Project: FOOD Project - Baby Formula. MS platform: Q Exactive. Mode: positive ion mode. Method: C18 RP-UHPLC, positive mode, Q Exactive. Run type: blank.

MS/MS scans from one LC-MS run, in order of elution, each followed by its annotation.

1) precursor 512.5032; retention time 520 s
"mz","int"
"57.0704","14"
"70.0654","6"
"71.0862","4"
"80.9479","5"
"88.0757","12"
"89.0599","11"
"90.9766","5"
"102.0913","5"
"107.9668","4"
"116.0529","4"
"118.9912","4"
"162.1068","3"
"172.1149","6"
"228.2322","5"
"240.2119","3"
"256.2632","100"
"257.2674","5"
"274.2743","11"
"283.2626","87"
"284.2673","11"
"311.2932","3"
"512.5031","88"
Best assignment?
Ion formula C32H66NO3+; adduct and structure open. Estimated probability 0.99.
Assigned peaks: m/z 57.0704 C4H9+; m/z 70.0654 C4H8N+; m/z 88.0757 C4H10NO+; m/z 102.0913 C5H12NO+; m/z 228.2322 C14H30NO+; m/z 256.2632 C16H34NO+; m/z 274.2743 C16H36NO2+; m/z 283.2626 C18H35O2+; m/z 512.5031 C32H66NO3+ precursor

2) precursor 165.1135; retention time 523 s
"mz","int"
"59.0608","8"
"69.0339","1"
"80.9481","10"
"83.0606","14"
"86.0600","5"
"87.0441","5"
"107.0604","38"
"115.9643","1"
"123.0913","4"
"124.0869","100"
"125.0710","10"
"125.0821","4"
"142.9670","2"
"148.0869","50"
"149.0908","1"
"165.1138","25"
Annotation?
Ion formula C8H13N4+; adduct and structure open. Estimated probability 1.00.
Assigned peaks: m/z 59.0608 C2H7N2+; m/z 83.0606 C4H7N2+ loss of C4H6N2; m/z 107.0604 C6H7N2+ loss of C2H6N2; m/z 124.0869 C6H10N3+ loss of C2H3N; m/z 148.0869 C8H10N3+ loss of NH3; m/z 165.1138 C8H13N4+ precursor

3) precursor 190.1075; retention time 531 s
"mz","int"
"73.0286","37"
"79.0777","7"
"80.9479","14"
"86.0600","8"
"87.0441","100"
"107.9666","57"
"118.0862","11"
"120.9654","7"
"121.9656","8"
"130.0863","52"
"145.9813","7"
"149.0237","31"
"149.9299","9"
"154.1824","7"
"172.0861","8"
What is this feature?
Ion formula C8H16NO4+; adduct and structure open. Estimated probability 0.97.
Assigned peaks: m/z 73.0286 C3H5O2+; m/z 86.0600 C4H8NO+; m/z 87.0441 C4H7O2+; m/z 118.0862 C5H12NO2+ loss of C3H4O2; m/z 130.0863 C6H12NO2+ loss of C2H4O2

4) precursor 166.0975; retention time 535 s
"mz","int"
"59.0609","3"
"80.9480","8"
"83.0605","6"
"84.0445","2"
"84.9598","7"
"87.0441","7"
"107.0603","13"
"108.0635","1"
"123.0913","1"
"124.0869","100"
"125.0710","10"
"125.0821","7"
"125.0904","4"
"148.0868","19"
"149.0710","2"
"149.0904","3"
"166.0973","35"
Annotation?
C8H12N3O+; most likely C8H11N3O as [M+H]+. No structure assigned. Estimated probability 0.87.
Assigned peaks: m/z 83.0605 C4H7N2+ loss of C4H5NO; m/z 107.0603 C6H7N2+ loss of C2H5NO; m/z 124.0869 C6H10N3+ loss of C2H2O; m/z 125.0710 C6H9N2O+ loss of C2H3N; m/z 148.0868 C8H10N3+ loss of H2O; m/z 166.0973 C8H12N3O+ precursor
Chance of each structure for C8H11N3O [M+H]+: N-(2,5-dimethylpyrimidin-4-yl)acetamide, CC(=O)Nc1nc(C)ncc1C (in silico): 9%; CC(=O)Nc1cnc(C)nc1C (in silico): 4%; CC(=O)Nc1nc(C)cnc1C (in silico): 4%; something else: 83%

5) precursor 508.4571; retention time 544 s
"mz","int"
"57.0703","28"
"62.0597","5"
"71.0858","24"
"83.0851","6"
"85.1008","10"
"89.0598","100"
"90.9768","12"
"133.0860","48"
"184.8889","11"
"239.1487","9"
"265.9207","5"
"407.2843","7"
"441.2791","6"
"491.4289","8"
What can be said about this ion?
C28H62NO6+; most likely C28H58O6 as [M+NH4]+. No structure assigned. Likely class: Organooxygen compounds. Estimated probability 0.91.
Assigned peaks: m/z 57.0703 C4H9+; m/z 71.0858 C5H11+; m/z 83.0851 C6H11+; m/z 85.1008 C6H13+; m/z 239.1487 C10H23O6+; m/z 491.4289 C28H59O6+ loss of NH3
Chance of each structure for C28H58O6 [M+NH4]+: 2-[2-[2-[2-(2-octadecoxyethoxy)ethoxy]ethoxy]ethoxy]ethanol, CCCCCCCCCCCCCCCCCCOCCOCCOCCOCCOCCO: 49%; something else: 51%

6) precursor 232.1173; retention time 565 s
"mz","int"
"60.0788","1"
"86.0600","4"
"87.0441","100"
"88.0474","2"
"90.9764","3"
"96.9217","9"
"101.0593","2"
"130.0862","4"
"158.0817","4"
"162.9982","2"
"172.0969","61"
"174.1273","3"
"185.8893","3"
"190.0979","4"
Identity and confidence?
C10H18NO5+; most likely C10H17NO5 as [M+H]+. No structure assigned. Likely class: Carboxylic acids and derivatives. Estimated probability 0.97.
Assigned peaks: m/z 86.0600 C4H8NO+; m/z 87.0441 C4H7O2+; m/z 172.0969 C8H14NO3+ loss of C2H4O2
Chance of each structure for C10H17NO5 [M+H]+: 2-[acetyl(2-acetyloxyethyl)amino]ethyl acetate, CC(=O)OCCN(CCOC(C)=O)C(C)=O: 46%; something else: 54%

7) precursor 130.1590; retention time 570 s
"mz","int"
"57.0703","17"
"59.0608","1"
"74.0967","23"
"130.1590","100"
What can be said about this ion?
Ion formula C8H20N+; adduct and structure open. Likely class: Organonitrogen compounds. Estimated probability 1.00.
Assigned peaks: m/z 57.0703 C4H9+ loss of C4H11N; m/z 74.0967 C4H12N+ loss of C4H8; m/z 130.1590 C8H20N+ precursor

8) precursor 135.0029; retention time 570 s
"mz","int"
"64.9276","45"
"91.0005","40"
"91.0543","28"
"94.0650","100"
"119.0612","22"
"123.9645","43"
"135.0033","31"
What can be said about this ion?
Unassigned.

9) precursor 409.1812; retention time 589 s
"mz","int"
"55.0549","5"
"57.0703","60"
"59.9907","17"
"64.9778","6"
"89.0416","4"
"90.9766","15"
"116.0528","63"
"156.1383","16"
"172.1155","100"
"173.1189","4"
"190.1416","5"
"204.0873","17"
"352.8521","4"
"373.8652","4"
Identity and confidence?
No confident match or formula.

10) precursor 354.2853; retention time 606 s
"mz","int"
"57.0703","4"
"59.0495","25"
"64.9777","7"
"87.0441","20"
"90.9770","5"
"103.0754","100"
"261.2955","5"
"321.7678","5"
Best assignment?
C17H40NO6+; most likely C17H36O6 as [M+NH4]+. No structure assigned. Likely class: Organooxygen compounds. Estimated probability 0.93.
Assigned peaks: m/z 59.0495 C3H7O+; m/z 87.0441 C4H7O2+; m/z 103.0754 C5H11O2+
Chance of each structure for C17H36O6 [M+NH4]+: CCCCOCCOCCOCOCCOCCOCCCC: 42%; something else: 58%

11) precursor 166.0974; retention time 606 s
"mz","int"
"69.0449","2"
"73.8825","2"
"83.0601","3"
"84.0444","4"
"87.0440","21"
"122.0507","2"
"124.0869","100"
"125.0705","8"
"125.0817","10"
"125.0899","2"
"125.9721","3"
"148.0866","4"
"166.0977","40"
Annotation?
C8H12N3O+; most likely C8H11N3O as [M+H]+. No structure assigned. Estimated probability 0.96.
Assigned peaks: m/z 124.0869 C6H10N3+ loss of C2H2O; m/z 125.0705 C6H9N2O+ loss of C2H3N; m/z 166.0977 C8H12N3O+ precursor
Chance of each structure for C8H11N3O [M+H]+: N-(2,5-dimethylpyrimidin-4-yl)acetamide, CC(=O)Nc1nc(C)ncc1C (in silico): 7%; N-(4,6-dimethylpyrimidin-2-yl)acetamide, CC(=O)Nc1nc(C)cc(C)n1: 5%; something else: 88%

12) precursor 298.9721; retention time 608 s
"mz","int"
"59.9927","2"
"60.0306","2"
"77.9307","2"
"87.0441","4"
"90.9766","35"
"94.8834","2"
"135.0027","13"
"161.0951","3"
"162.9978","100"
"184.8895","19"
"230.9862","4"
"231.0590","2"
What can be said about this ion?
Not annotated.

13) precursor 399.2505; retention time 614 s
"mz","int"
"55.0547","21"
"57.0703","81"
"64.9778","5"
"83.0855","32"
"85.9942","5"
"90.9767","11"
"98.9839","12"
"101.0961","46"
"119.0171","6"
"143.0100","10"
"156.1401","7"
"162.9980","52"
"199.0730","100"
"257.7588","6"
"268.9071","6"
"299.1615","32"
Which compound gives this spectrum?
Ion formula C18H40O7P+; adduct and structure open. Likely class: Organic phosphoric acids and derivatives. Estimated probability 1.00.
Assigned peaks: m/z 55.0547 C4H7+; m/z 57.0703 C4H9+; m/z 83.0855 C6H11+; m/z 98.9839 H4O4P+; m/z 101.0961 C6H13O+; m/z 143.0100 C2H8O5P+; m/z 199.0730 C6H16O5P+; m/z 299.1615 C12H28O6P+

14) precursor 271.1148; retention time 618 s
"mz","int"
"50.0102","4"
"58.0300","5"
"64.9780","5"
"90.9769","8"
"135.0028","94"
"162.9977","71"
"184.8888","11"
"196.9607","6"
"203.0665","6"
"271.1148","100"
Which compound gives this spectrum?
No annotation.

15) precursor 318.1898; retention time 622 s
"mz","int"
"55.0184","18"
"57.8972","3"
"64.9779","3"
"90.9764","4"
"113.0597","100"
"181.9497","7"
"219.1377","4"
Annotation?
C15H28NO6+; most likely C15H24O6 as [M+NH4]+. No structure assigned. Estimated probability 0.96.
Assigned peaks: m/z 55.0184 C3H3O+; m/z 113.0597 C6H9O2+
Chance of each structure for C15H24O6 [M+NH4]+: 2-[2-(2-prop-2-enoyloxypropoxy)propoxy]propyl prop-2-enoate, C=CC(=O)OCC(C)OCC(C)OCC(C)OC(=O)C=C: 23%; C=CC(=O)OCC(C)OCC(C)OC(C)COC(=O)C=C: 13%; C=CC(=O)OC(C)COCC(C)OCC(C)OC(=O)C=C: 8%; C=CC(=O)OCC(C)OC(C)COCC(C)OC(=O)C=C: 3%; 3-[3-(3-prop-2-enoyloxypropoxy)propoxy]propyl prop-2-enoate, C=CC(=O)OCCCOCCCOCCCOC(=O)C=C: 3%; something else: 50%

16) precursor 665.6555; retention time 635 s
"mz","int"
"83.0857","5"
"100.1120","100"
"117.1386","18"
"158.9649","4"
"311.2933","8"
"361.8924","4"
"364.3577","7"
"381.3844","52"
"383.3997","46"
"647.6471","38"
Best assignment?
C42H85N2O3+; most likely C42H84N2O3 as [M+H]+. No structure assigned. Likely class: Fatty Acyls. Estimated probability 0.98.
Assigned peaks: m/z 83.0857 C6H11+; m/z 100.1120 C6H14N+; m/z 117.1386 C6H17N2+; m/z 311.2933 C20H39O2+; m/z 364.3577 C24H46NO+; m/z 381.3844 C24H49N2O+; m/z 383.3997 C24H51N2O+; m/z 647.6471 C42H83N2O2+ loss of H2O
Chance of each structure for C42H84N2O3 [M+H]+: CCCCCCCCCCCCCCCCCC(=O)NCCCCCCNC(=O)CCCCCCCCCCC(O)CCCCCC (in silico): 18%; CCCCCCCCCCCCCCCCCC(=O)NCCCCCCNC(=O)CC(O)CCCCCCCCCCCCCCC (in silico): 3%; something else: 79%

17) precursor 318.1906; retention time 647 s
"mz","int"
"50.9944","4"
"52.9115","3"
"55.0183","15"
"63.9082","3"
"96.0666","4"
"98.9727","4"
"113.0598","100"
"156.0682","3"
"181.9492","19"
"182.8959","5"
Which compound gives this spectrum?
C15H28NO6+; most likely C15H24O6 as [M+NH4]+. No structure assigned. Estimated probability 0.94.
Assigned peaks: m/z 55.0183 C3H3O+; m/z 113.0598 C6H9O2+
Chance of each structure for C15H24O6 [M+NH4]+: 2-[2-(2-prop-2-enoyloxypropoxy)propoxy]propyl prop-2-enoate, C=CC(=O)OCC(C)OCC(C)OCC(C)OC(=O)C=C: 22%; C=CC(=O)OCC(C)OCC(C)OC(C)COC(=O)C=C: 13%; C=CC(=O)OC(C)COCC(C)OCC(C)OC(=O)C=C: 8%; C=CC(=O)OCC(C)OC(C)COCC(C)OC(=O)C=C: 3%; 3-[3-(3-prop-2-enoyloxypropoxy)propoxy]propyl prop-2-enoate, C=CC(=O)OCCCOCCCOCCCOC(=O)C=C: 3%; something else: 51%

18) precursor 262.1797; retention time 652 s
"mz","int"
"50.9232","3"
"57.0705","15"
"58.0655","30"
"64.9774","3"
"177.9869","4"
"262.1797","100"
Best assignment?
Ion formula C16H24NO2+; adduct and structure open. Estimated probability 0.92.
Assigned peaks: m/z 57.0705 C4H9+; m/z 58.0655 C3H8N+; m/z 262.1797 C16H24NO2+ precursor
Chance of each structure: Axomadol, COc1cccc(C2(O)CC(O)CCC2CN(C)C)c1 as [M+H-H2O]+: 30%; CN(C)CC1CCC2CC2C1(O)c1cccc(O)c1 as [M+H]+: 4%; something else: 66%

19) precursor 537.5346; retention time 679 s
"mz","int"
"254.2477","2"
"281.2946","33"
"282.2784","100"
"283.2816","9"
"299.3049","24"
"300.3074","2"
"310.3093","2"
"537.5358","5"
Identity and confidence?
C34H69N2O2+; most likely C34H68N2O2 as [M+H]+. No structure assigned. Likely class: Fatty Acyls. Estimated probability 1.00.
Assigned peaks: m/z 281.2946 C18H37N2+; m/z 282.2784 C18H36NO+; m/z 299.3049 C18H39N2O+; m/z 537.5358 C34H69N2O2+ precursor
Chance of each structure for C34H68N2O2 [M+H]+: N-[2-(hexadecanoylamino)ethyl]hexadecanamide, CCCCCCCCCCCCCCCC(=O)NCCNC(=O)CCCCCCCCCCCCCCC: 62%; something else: 38%

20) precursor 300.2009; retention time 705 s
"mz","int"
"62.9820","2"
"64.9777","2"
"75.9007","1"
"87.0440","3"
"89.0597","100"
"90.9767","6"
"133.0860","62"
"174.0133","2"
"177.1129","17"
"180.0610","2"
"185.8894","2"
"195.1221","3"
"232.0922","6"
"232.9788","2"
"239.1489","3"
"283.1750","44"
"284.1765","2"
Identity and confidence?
[M+NH4]+ of C12H26O7: Hexaethylene glycol, OCCOCCOCCOCCOCCOCCO. Likely class: Organooxygen compounds. Estimated probability 0.94.
Assigned peaks: m/z 89.0597 C4H9O2+ (*CCOCCO); m/z 133.0860 C6H13O3+ (*CCOCCOCCO); m/z 283.1750 C12H27O7+ loss of NH3
Chance of each structure for C12H26O7 [M+NH4]+: Hexaethylene glycol, OCCOCCOCCOCCOCCOCCO: 94%; something else: 6%
